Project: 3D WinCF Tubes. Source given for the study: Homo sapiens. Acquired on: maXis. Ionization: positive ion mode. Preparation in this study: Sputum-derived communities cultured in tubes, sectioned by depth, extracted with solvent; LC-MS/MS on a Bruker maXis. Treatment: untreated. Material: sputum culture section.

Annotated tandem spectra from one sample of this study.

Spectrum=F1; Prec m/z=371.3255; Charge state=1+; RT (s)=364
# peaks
95.081/17
101.058/16 "C5H9O2+"
111.113/15
123.043/14 "C7H7O2+"
123.116/13 "C9H15+"
145.053/14
147.117/13 "C11H15+"
151.146/12 "C11H19+"
175.006/16
195.204/15
202.144/19 "C10H20NO3+ (C11H23N lost)"
211.208/14
222.101/13
268.261/100 "C17H34NO+ (C4H9NO2 lost)"
Assignment: Ion formula C21H43N2O3+; adduct and structure open. Confidence 0.94.

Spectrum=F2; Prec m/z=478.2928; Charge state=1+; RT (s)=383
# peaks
83.884/15
95.080/29
105.064/22
119.043/15
121.096/26
124.110/15
151.142/15
175.032/15
194.997/14
250.157/16
259.986/17
282.278/16 "C18H36NO+ (C5H9O6P lost)"
337.273/100 "C21H37O3+ (C2H8NO4P lost)"
338.280/35 "C17H41NO3P+ (C6H4O4 lost)"
Assignment: Fragments are those of a lysophosphatidylethanolamine. Mass fits LPE 18:2, C23H44NO7P, as [M+H]+.

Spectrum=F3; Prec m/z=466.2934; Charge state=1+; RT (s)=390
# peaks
93.067/14
107.081/21
121.096/34
132.079/13
135.111/28
153.130/14
165.160/13
234.234/15
257.071/14
294.277/16 "C19H36NO+ (C3H9O6P lost)"
301.173/18
320.304/14
325.273/100 "C20H37O3+ (C2H8NO4P lost)"
326.273/25
Assignment: lysophosphatidylethanolamine; LPE 17:1; C22H44NO7P; [M+H]+.

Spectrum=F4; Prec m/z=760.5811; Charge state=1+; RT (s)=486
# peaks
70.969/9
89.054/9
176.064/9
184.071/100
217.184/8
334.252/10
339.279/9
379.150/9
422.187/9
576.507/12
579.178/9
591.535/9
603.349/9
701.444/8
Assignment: phosphatidylcholine; PC 34:1; C42H82NO8P; [M+H]+. Only the total of carbons and double bonds is known.

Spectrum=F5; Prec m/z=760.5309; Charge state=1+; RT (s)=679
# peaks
101.063/16
105.068/15
151.073/16
174.139/14
184.070/85
225.071/32
345.175/24
548.383/17 "C32H55NO4P+"
641.501/15 "C41H70O3P+ (C3H5NO4 lost)"
645.449/14
757.586/14
757.600/17
758.573/29
760.536/100
Assignment: Lipid: PC O-36:8 (C44H74NO7P, [M+H]+).

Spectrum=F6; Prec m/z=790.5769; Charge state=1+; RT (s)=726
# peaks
138.097/9
155.008/10
189.076/9
194.998/10
198.966/9
326.865/10
354.955/9
405.900/9
589.442/9
617.395/10 "C36H58O6P+ (C10H23NO lost)"
678.455/9
725.551/12 "C42H78O7P+ (C4H3N lost)"
787.613/14
790.575/100 "C46H81NO7P+ (precursor)"
Assignment: [M+H]+ of PC O-38:7, C46H80NO7P (rule-based lipid annotation).

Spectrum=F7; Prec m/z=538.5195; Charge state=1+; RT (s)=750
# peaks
107.083/5
122.108/4
176.067/5
238.267/4
252.268/9 "C17H34N+"
257.273/4
264.267/100 "C18H34N+"
265.270/32
266.271/5
282.198/5
282.279/42 "C18H36NO+"
283.289/4
336.363/5 "C23H46N+"
343.887/4
Assignment: Fragments are those of a ceramide. Mass fits Cer 18:1;O2/16:0, C34H67NO3, as [M+H]+.

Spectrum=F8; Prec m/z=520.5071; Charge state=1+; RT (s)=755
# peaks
82.065/9 "C5H8N+"
93.031/10
97.093/9
165.088/9
186.903/9
216.922/10
235.141/9
253.268/13
264.267/100 "C18H34N+"
265.268/20
266.273/10
282.276/22 "C18H36NO+"
283.284/9
361.187/9
Assignment: Head-group and chain ions give ceramide: Cer 18:1;O2/16:0, C34H67NO3, [M+H-H2O]+. Double-bond positions are not determined.
